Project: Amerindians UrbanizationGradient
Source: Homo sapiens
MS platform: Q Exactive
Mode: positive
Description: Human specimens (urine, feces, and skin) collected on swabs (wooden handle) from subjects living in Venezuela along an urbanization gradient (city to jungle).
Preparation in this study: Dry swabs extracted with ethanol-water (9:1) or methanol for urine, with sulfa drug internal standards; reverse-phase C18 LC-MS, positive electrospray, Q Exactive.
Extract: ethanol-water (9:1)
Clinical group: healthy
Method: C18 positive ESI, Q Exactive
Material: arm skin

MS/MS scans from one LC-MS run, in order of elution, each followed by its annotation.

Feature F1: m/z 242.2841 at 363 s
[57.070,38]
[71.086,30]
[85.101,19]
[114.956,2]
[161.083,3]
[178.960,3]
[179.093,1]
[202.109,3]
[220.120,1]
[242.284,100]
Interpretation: Ion formula C16H36N+; adduct and structure open. Likely class: Organonitrogen compounds. (p = 1.00).
Annotated peaks: 57.070 C4H9+ | 71.086 C5H11+ | 85.101 C6H13+ | 242.284 C16H36N+ precursor

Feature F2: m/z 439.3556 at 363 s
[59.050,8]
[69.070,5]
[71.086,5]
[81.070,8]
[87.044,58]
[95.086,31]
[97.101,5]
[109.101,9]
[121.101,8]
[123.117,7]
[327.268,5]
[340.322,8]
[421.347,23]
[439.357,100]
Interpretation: Ion formula C30H47O2+; adduct and structure open. (p = 1.00).
Annotated peaks: 59.050 C3H7O+ | 69.070 C5H9+ | 71.086 C5H11+ | 81.070 C6H9+ | 87.044 C4H7O2+ | 95.086 C7H11+ | 97.101 C7H13+ | 109.101 C8H13+ | 123.117 C9H15+ | 327.268 C23H35O+ | 421.347 C30H45O+ loss of H2O | 439.357 C30H47O2+ precursor

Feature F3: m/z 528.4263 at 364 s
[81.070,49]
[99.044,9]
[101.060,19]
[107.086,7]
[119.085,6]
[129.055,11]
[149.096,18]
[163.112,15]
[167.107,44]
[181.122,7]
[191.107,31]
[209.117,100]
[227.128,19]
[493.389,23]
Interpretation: Ion C30H58NO6+, likely [M+NH4]+ of C30H54O6; structure open. (p = 0.96).
Annotated peaks: 81.070 C6H9+ | 99.044 C5H7O2+ | 101.060 C5H9O2+ | 107.086 C8H11+ | 119.085 C9H11+ | 129.055 C6H9O3+ | 149.096 C10H13O+ | 163.112 C11H15O+ | 167.107 C10H15O2+ | 181.122 C11H17O2+ | 191.107 C12H15O2+ | 209.117 C12H17O3+ | 227.128 C12H19O4+ | 493.389 C30H53O5+ loss of H2O + NH3

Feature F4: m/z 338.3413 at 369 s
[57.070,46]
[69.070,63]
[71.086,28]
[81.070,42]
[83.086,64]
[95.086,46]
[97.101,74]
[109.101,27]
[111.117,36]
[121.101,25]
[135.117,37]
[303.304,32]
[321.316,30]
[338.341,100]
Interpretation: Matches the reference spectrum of FA 22:1 amide: C22H43NO, ion [M+H]+. Double-bond position and branching are not determined. Class: fatty acid amide.
Annotated peaks: 57.070 C4H9+ | 69.070 C5H9+ | 71.086 C5H11+ | 81.070 C6H9+ | 83.086 C6H11+ | 95.086 C7H11+ | 97.101 C7H13+ | 109.101 C8H13+ | 111.117 C8H15+ | 135.117 C10H15+ | 303.304 C22H39+ loss of H2O + NH3 | 321.316 C22H41O+ loss of NH3 | 338.341 C22H44NO+ precursor

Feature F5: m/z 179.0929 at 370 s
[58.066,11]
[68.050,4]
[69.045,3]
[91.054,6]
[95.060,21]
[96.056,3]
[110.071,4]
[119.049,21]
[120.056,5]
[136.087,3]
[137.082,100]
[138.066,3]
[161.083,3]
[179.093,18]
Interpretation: Ion formula C8H11N4O+; adduct and structure open. (p = 0.99).
Annotated peaks: 58.066 C3H8N+ | 68.050 C4H6N+ | 95.060 C5H7N2+ loss of C3H4N2O | 110.071 C5H8N3+ loss of C3H3NO | 120.056 C6H6N3+ loss of C2H5NO | 137.082 C6H9N4+ loss of C2H2O | 179.093 C8H11N4O+ precursor

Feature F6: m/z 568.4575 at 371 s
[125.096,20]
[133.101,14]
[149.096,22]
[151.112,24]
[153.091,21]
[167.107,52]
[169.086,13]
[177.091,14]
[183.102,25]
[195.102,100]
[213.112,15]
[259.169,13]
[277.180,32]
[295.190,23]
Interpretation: Ion C33H62NO6+, likely [M+NH4]+ of C33H58O6; structure open. (p = 0.98).
Annotated peaks: 149.096 C10H13O+ | 151.112 C10H15O+ | 153.091 C9H13O2+ | 167.107 C10H15O2+ | 169.086 C9H13O3+ | 177.091 C11H13O2+ | 183.102 C10H15O3+ | 195.102 C11H15O3+ | 213.112 C11H17O4+ | 259.169 C17H23O2+ | 277.180 C17H25O3+ | 295.190 C17H27O4+

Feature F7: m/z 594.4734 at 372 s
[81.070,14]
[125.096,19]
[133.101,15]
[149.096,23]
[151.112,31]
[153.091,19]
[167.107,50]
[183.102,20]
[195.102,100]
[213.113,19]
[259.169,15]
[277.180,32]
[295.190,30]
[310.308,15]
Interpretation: Ion C35H64NO6+, likely [M+NH4]+ of C35H60O6; structure open. (p = 0.94).
Annotated peaks: 81.070 C6H9+ | 149.096 C10H13O+ | 151.112 C10H15O+ | 153.091 C9H13O2+ | 167.107 C10H15O2+ | 183.102 C10H15O3+ | 195.102 C11H15O3+ | 213.113 C11H17O4+ | 259.169 C17H23O2+ | 277.180 C17H25O3+ | 295.190 C17H27O4+

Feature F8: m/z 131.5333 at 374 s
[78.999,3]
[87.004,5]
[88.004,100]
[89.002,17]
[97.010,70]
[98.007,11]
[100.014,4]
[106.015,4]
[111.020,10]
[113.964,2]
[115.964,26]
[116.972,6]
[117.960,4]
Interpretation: Unassigned.

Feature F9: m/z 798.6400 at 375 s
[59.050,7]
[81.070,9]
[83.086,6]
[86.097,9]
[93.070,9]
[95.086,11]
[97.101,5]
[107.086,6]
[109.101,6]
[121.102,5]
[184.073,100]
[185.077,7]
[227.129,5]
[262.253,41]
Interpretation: Lipid: PC O-38:3 (C46H88NO7P, [M+H]+). Sum composition; the individual chains are not resolved.
Annotated peaks: 59.050 C3H7O+ | 81.070 C6H9+ | 83.086 C6H11+ | 86.097 C5H12N+ | 93.070 C7H9+ | 95.086 C7H11+ | 97.101 C7H13+ | 107.086 C8H11+ | 109.101 C8H13+ | 184.073 C5H15NO4P+ | 227.129 C12H19O4+ | 262.253 C18H32N+

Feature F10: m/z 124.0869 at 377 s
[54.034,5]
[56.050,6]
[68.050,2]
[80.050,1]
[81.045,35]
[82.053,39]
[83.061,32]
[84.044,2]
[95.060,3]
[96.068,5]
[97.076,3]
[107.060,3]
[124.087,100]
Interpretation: Ion formula C6H10N3+; adduct and structure open. (p = 1.00).
Annotated peaks: 54.034 C3H4N+ loss of C3H6N2 | 56.050 C3H6N+ loss of C3H4N2 | 68.050 C4H6N+ loss of C2H4N2 | 81.045 C4H5N2+ loss of C2H5N | 83.061 C4H7N2+ loss of C2H3N | 95.060 C5H7N2+ loss of CH3N | 97.076 C5H9N2+ loss of HCN | 107.060 C6H7N2+ loss of NH3 | 124.087 C6H10N3+ precursor

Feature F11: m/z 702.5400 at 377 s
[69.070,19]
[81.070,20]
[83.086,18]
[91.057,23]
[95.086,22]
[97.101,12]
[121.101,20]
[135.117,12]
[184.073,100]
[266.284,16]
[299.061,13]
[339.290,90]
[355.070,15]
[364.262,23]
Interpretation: Ion formula C39H77NO7P+; adduct and structure open. Likely class: Glycerophospholipids. (p = 1.00).
Annotated peaks: 69.070 C5H9+ | 81.070 C6H9+ | 83.086 C6H11+ | 95.086 C7H11+ | 97.101 C7H13+ | 135.117 C10H15+ | 184.073 C5H15NO4P+ | 266.284 C18H36N+ | 339.290 C21H39O3+ | 364.262 C18H39NO4P+

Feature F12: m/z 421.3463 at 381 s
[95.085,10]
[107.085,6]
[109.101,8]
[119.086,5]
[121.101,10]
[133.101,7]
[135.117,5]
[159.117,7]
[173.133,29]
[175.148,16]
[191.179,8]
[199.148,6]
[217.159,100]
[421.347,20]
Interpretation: Ion formula C30H45O+; adduct and structure open. (p = 0.98).
Annotated peaks: 95.085 C7H11+ | 107.085 C8H11+ | 109.101 C8H13+ | 119.086 C9H11+ | 135.117 C10H15+ | 159.117 C12H15+ | 173.133 C13H17+ | 175.148 C13H19+ | 191.179 C14H23+ | 199.148 C15H19+ | 217.159 C15H21O+ | 421.347 C30H45O+ precursor

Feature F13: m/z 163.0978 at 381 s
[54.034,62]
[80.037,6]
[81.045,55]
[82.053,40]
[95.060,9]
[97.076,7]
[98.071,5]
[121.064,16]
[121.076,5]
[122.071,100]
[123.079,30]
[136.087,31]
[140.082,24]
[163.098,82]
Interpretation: Ion formula C8H11N4+; adduct and structure open. (p = 1.00).
Annotated peaks: 54.034 C3H4N+ | 81.045 C4H5N2+ loss of C4H6N2 | 95.060 C5H7N2+ loss of C3H4N2 | 97.076 C5H9N2+ loss of C3H2N2 | 98.071 C4H8N3+ loss of C4H3N | 121.064 C6H7N3+• | 121.076 C7H9N2+ loss of CH2N2 | 122.071 C6H8N3+ loss of C2H3N | 136.087 C7H10N3+ loss of HCN | 163.098 C8H11N4+ precursor

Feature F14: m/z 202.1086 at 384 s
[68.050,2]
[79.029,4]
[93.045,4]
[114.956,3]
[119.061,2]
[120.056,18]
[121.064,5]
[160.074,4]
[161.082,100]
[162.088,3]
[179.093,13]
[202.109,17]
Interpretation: Ion formula C10H12N5+; adduct and structure open. (p = 1.00).
Annotated peaks: 79.029 C4H3N2+ | 93.045 C5H5N2+ | 120.056 C6H6N3+ loss of C4H6N2 | 161.082 C8H9N4+ loss of C2H3N | 202.109 C10H12N5+ precursor

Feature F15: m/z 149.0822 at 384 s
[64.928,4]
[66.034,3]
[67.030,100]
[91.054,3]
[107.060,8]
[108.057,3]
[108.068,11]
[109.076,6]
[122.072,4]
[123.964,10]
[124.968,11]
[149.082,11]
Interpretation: Ion formula C7H9N4+; adduct and structure open. (p = 1.00).
Annotated peaks: 67.030 C3H3N2+ loss of C4H6N2 | 107.060 C6H7N2+ loss of CH2N2 | 108.068 C6H8N2+• | 109.076 C6H9N2+ loss of CN2 | 122.072 C6H8N3+ loss of HCN | 149.082 C7H9N4+ precursor

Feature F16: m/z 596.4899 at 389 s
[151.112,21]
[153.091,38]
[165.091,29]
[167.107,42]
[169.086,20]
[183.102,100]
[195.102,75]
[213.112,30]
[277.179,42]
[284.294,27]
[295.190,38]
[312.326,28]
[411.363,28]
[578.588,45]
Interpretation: Ion formula C35H66NO6+; adduct and structure open. (p = 0.98).
Annotated peaks: 151.112 C10H15O+ | 153.091 C9H13O2+ | 165.091 C10H13O2+ | 167.107 C10H15O2+ | 169.086 C9H13O3+ | 183.102 C10H15O3+ | 195.102 C11H15O3+ | 213.112 C11H17O4+ | 277.179 C17H25O3+ | 284.294 C18H38NO+ | 295.190 C17H27O4+ | 312.326 C20H42NO+

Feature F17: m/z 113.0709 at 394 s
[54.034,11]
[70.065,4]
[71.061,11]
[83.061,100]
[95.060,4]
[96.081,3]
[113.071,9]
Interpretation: Ion formula C5H9N2O+; adduct and structure open. (p = 1.00).
Annotated peaks: 54.034 C3H4N+ loss of C2H5NO | 71.061 C3H7N2+ loss of C2H2O | 83.061 C4H7N2+ loss of CH2O | 113.071 C5H9N2O+ precursor
Possible structures for C5H8N2O [M+H]+ (probability): 0.24 2H-pyrimidin-1-ylmethanol, OCN1C=CC=NC1 | 0.03 N#CCCN1COC1 (in silico) | 0.73 other

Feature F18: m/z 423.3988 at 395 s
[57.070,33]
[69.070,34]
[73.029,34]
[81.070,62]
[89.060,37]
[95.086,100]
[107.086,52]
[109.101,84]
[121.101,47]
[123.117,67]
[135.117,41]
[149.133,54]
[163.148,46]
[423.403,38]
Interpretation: Ion formula C31H51+; adduct and structure open. (p = 0.92).
Annotated peaks: 57.070 C4H9+ | 69.070 C5H9+ | 81.070 C6H9+ | 95.086 C7H11+ | 107.086 C8H11+ | 109.101 C8H13+ | 123.117 C9H15+ | 135.117 C10H15+ | 149.133 C11H17+ | 163.148 C12H19+ | 423.403 C31H51+ precursor

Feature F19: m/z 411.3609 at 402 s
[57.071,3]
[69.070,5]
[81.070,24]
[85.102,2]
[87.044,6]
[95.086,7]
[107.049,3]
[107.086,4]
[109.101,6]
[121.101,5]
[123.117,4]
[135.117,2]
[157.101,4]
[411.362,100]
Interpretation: Ion formula C29H47O+; adduct and structure open. Likely class: Steroids and steroid derivatives. (p = 1.00).
Annotated peaks: 57.071 C4H9+ | 69.070 C5H9+ | 81.070 C6H9+ | 85.102 C6H13+ | 95.086 C7H11+ | 107.049 C7H7O+ | 107.086 C8H11+ | 109.101 C8H13+ | 123.117 C9H15+ | 135.117 C10H15+ | 157.101 C12H13+ | 411.362 C29H47O+ precursor

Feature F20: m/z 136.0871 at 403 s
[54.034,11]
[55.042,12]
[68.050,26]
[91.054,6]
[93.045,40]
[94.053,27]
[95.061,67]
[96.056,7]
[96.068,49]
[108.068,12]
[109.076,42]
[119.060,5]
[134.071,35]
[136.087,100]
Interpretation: Ion formula C7H10N3+; adduct and structure open. (p = 1.00).
Annotated peaks: 54.034 C3H4N+ loss of C4H6N2 | 68.050 C4H6N+ loss of C3H4N2 | 93.045 C5H5N2+ loss of C2H5N | 94.053 C5H6N2+• | 95.061 C5H7N2+ loss of C2H3N | 108.068 C6H8N2+• | 109.076 C6H9N2+ loss of HCN | 119.060 C7H7N2+ loss of NH3 | 136.087 C7H10N3+ precursor

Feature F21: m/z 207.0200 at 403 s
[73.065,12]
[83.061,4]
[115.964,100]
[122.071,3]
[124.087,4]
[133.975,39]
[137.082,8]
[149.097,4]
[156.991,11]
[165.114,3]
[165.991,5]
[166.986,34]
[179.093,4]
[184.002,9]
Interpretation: Not annotated.

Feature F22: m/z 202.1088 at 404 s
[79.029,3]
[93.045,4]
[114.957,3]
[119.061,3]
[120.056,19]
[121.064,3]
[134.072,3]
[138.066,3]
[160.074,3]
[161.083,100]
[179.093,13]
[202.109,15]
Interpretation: Ion formula C10H12N5+; adduct and structure open. (p = 1.00).
Annotated peaks: 93.045 C5H5N2+ | 120.056 C6H6N3+ loss of C4H6N2 | 161.083 C8H9N4+ loss of C2H3N | 202.109 C10H12N5+ precursor

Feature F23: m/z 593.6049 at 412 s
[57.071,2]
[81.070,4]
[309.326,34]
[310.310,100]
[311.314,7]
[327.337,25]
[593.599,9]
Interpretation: Not annotated.

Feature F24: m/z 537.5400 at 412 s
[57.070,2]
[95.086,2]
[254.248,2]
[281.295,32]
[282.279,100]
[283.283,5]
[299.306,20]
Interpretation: No annotation.

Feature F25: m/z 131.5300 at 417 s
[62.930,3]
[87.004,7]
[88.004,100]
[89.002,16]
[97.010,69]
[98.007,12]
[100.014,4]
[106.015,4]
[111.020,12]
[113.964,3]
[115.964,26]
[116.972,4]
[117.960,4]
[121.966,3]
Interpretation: Unknown.

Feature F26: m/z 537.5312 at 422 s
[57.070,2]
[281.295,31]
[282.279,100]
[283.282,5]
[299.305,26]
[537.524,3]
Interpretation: Not annotated.

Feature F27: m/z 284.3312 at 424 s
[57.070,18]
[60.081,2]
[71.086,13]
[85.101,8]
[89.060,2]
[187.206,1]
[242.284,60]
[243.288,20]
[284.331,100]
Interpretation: Ion formula C19H42N+; adduct and structure open. Likely class: Organonitrogen compounds. (p = 1.00).
Annotated peaks: 57.070 C4H9+ | 71.086 C5H11+ | 85.101 C6H13+ | 242.284 C16H36N+ loss of C3H6 | 284.331 C19H42N+ precursor

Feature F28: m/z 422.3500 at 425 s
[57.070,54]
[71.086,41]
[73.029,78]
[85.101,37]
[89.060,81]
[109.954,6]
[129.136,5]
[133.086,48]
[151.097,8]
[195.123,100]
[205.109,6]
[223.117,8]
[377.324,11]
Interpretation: Ion C22H48NO6+, likely [M+NH4]+ of C22H44O6; structure open. Likely class: Carboxylic acids and derivatives. (p = 0.94).
Annotated peaks: 57.070 C4H9+ | 71.086 C5H11+ | 73.029 C3H5O2+ | 85.101 C6H13+ | 151.097 C6H15O4+ | 195.123 C8H19O5+ | 223.117 C9H19O6+
Possible structures for C22H44O6 [M+NH4]+ (probability): 0.20 CCCCCCCCCCCCCOCCOCCOCCOCCOC=O (in silico) | 0.80 other

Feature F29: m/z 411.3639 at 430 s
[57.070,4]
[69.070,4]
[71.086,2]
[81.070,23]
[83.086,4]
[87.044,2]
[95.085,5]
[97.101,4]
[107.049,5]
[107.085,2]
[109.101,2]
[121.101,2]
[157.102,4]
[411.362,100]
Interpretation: Ion C29H47O+, likely [M+H]+ of C29H46O; structure open. Likely class: Steroids and steroid derivatives. (p = 0.81).
Annotated peaks: 57.070 C4H9+ | 69.070 C5H9+ | 71.086 C5H11+ | 81.070 C6H9+ | 83.086 C6H11+ | 95.085 C7H11+ | 97.101 C7H13+ | 107.049 C7H7O+ | 107.085 C8H11+ | 109.101 C8H13+ | 157.102 C12H13+ | 411.362 C29H47O+ precursor
Possible structures (probability): 0.32 Stigmasta-3,5-dien-7-one, CCC(CCC(C)C1CCC2C3C(=O)C=C4C=CCCC4(C)C3CCC12C)C(C)C as [M+H]+ | 0.06 CCC(CCC(C)C1CCC2C3C(=O)C=C4CC(O)CCC4(C)C3CCC12C)C(C)C as [M+H-H2O]+ | 0.04 Stigmasta-4,6-dien-3-one, CCC(CCC(C)C1CCC2C3C=CC4=CC(=O)CCC4(C)C3CCC12C)C(C)C as [M+H]+ | 0.58 other

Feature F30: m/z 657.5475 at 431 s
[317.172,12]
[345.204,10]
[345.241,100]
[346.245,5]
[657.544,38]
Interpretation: No confident match or formula.

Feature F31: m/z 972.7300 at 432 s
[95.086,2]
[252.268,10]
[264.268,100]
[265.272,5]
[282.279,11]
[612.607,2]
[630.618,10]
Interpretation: Ion C54H102NO13+, likely [M+H]+ of C54H101NO13; structure open. Likely class: Sphingolipids. (p = 0.98).
Annotated peaks: 252.268 C17H34N+ | 264.268 C18H34N+ | 282.279 C18H36NO+ | 630.618 C42H80NO2+

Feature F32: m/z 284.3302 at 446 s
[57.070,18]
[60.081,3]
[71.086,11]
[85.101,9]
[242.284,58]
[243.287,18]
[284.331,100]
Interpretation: Ion formula C19H42N+; adduct and structure open. Likely class: Organonitrogen compounds. (p = 1.00).
Annotated peaks: 57.070 C4H9+ | 60.081 C3H10N+ | 71.086 C5H11+ | 85.101 C6H13+ | 242.284 C16H36N+ loss of C3H6 | 284.331 C19H42N+ precursor

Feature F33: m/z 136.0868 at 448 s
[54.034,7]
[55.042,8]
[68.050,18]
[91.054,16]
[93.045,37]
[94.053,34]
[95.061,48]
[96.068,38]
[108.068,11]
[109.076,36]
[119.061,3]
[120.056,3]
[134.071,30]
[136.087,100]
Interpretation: Ion formula C7H10N3+; adduct and structure open. (p = 1.00).
Annotated peaks: 54.034 C3H4N+ loss of C4H6N2 | 68.050 C4H6N+ loss of C3H4N2 | 93.045 C5H5N2+ loss of C2H5N | 94.053 C5H6N2+• | 95.061 C5H7N2+ loss of C2H3N | 108.068 C6H8N2+• | 109.076 C6H9N2+ loss of HCN | 119.061 C7H7N2+ loss of NH3 | 120.056 C6H6N3+ loss of CH4 | 136.087 C7H10N3+ precursor
